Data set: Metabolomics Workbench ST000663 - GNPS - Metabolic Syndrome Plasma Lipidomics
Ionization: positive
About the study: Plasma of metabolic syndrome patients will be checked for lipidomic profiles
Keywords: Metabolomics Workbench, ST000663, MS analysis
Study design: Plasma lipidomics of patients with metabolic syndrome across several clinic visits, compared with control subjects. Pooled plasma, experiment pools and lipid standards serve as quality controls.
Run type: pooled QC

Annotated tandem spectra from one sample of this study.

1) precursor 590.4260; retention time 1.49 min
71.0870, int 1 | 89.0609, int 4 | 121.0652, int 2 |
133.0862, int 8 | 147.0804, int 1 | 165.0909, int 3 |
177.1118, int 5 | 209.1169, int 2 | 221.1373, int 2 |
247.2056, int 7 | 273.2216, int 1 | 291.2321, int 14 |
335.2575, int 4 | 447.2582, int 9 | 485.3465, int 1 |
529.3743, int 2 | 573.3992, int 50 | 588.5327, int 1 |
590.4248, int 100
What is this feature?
Ion C31H60NO9+, likely [M+NH4]+ of C31H56O9; structure open.
Possible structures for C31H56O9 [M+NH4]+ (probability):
CCCCCCCCCc1ccc(OCCOCCOCCOCCOCCOCCOCCOCCO)cc1 0.43
CCCCCCC(C)(C)c1ccc(OCCOCCOCCOCCOCCOCCOCCOCCO)cc1 0.11
CCCCC(CCCC)c1ccc(OCCOCCOCCOCCOCCOCCOCCOCCO)cc1 0.04
CCC(C)CCC(CC)c1ccc(OCCOCCOCCOCCOCCOCCOCCOCCO)cc1 0.04
other 0.38
Peak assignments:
590.4248 C31H60NO9+ precursor
573.3992 C31H57O9+
447.2582 C22H39O9+
291.2321 C19H31O2+
247.2056 C17H27O+
165.0909 C10H13O2+

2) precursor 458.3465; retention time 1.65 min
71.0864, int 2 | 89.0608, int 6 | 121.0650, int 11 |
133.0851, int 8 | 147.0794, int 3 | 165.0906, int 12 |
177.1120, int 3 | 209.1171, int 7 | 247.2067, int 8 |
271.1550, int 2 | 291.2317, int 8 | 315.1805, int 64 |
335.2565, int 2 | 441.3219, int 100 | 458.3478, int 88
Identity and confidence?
Ion C25H48NO6+, likely [M+NH4]+ of C25H44O6; structure open.
Possible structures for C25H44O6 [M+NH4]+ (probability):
CCCCCCC(C)(C)c1ccc(OCCOCCOCCOCCOCCO)cc1 0.50
CCCCCCCCCc1ccc(OCCOCCOCCOCCOCCO)cc1 0.06
CCC(C)CCC(CC)c1ccc(OCCOCCOCCOCCOCCO)cc1 0.04
CCCCCC(C)(CC)c1ccc(OCCOCCOCCOCCOCCO)cc1 0.04
other 0.36
Peak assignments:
458.3478 C25H48NO6+ precursor
441.3219 C25H45O6+
315.1805 C16H27O6+
247.2067 C17H27O+
209.1171 C12H17O3+
165.0906 C10H13O2+
121.0650 C8H9O+

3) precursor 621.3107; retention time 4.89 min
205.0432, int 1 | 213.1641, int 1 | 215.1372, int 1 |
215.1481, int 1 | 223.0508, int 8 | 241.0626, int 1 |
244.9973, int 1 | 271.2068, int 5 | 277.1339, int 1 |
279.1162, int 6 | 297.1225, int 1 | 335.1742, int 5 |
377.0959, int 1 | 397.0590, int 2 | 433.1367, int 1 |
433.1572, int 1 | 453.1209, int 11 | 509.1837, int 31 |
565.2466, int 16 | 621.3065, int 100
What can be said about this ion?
Ion C33H51O7P2+, likely [M+H]+ of C33H50O7P2; structure open.
Possible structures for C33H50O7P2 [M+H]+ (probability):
CC(C)(C)c1ccc(OP2OCC3(CO2)COP(=O)(Oc2ccc(C(C)(C)C)cc2C(C)(C)C)OC3)c(C(C)(C)C)c1 0.30
CC(C)(C)c1ccc(OP2(=O)OCC3(CO2)COP(=O)(c2ccc(C(C)(C)C)cc2C(C)(C)C)OC3)c(C(C)(C)C)c1 (in silico) 0.04
other 0.66
Peak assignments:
621.3065 C33H51O7P2+ precursor
565.2466 C29H43O7P2+
509.1837 C25H35O7P2+
453.1209 C21H27O7P2+
397.0590 C17H19O7P2+
335.1742 C12H33O6P2+
271.2068 C19H27O+

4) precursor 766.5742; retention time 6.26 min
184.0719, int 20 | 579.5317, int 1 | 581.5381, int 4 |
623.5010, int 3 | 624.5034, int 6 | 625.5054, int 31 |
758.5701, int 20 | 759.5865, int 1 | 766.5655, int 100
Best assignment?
ether phosphatidylcholine; PC O-36:5; C44H80NO7P; [M+H]+.
Peak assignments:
766.5655 C44H81NO7P+ precursor
184.0719 C5H15NO4P+

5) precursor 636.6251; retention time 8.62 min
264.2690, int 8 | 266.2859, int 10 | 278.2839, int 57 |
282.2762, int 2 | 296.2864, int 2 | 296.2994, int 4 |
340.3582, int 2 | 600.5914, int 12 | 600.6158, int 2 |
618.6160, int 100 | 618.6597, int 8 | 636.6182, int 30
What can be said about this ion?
Ion C41H82NO3+, likely [M+H]+ of C41H81NO3; structure open.
Peak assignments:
618.6160 C41H80NO2+
278.2839 C19H36N+
266.2859 C18H36N+
264.2690 C18H34N+

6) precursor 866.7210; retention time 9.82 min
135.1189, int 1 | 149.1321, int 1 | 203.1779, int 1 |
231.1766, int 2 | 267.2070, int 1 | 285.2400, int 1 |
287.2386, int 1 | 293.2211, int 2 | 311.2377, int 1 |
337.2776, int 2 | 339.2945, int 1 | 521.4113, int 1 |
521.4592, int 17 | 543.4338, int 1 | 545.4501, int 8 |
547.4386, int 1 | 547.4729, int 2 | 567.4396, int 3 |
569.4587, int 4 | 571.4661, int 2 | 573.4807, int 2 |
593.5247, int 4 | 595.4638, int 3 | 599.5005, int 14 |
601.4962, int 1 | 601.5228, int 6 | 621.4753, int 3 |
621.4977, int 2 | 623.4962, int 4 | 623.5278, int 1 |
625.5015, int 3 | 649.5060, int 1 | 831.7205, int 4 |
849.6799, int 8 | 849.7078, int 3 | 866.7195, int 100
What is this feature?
Ion formula C55H96NO6+; adduct and structure open.
Peak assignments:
866.7195 C55H96NO6+ precursor
621.4977 C37H67NO6+•
621.4753 C40H63NO4+•
599.5005 C39H67O4+
593.5247 C41H69O2+
569.4587 C37H61O4+
567.4396 C37H59O4+
547.4729 C35H63O4+
337.2776 C24H35N+•
311.2377 C22H31O+
287.2386 C20H31O+
203.1779 C15H23+
149.1321 C11H17+

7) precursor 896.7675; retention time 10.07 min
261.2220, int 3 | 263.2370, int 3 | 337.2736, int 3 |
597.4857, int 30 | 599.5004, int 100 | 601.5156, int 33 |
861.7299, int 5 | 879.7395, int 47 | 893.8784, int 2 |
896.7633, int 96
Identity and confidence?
[M+NH4]+ of TG 54:6, C57H98O6 (rule-based lipid annotation). Only the total of carbons and double bonds is known.
Peak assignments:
896.7633 C57H102NO6+ precursor
879.7395 C57H99O6+
861.7299 C57H97O5+
601.5156 C39H69O4+
599.5004 C39H67O4+
597.4857 C39H65O4+

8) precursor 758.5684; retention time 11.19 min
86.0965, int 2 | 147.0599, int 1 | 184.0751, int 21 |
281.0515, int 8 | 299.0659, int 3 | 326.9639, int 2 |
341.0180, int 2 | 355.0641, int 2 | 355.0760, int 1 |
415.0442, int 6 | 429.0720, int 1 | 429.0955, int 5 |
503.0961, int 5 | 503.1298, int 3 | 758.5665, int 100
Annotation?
PC 34:2, C42H80NO8P, [M+H]+; phosphatidylcholine by its class-specific fragments. Only the total of carbons and double bonds is known.
Peak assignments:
758.5665 C42H81NO8P+ precursor
299.0659 C13H16O6P+
184.0751 C12H10NO+
86.0965 C5H12N+
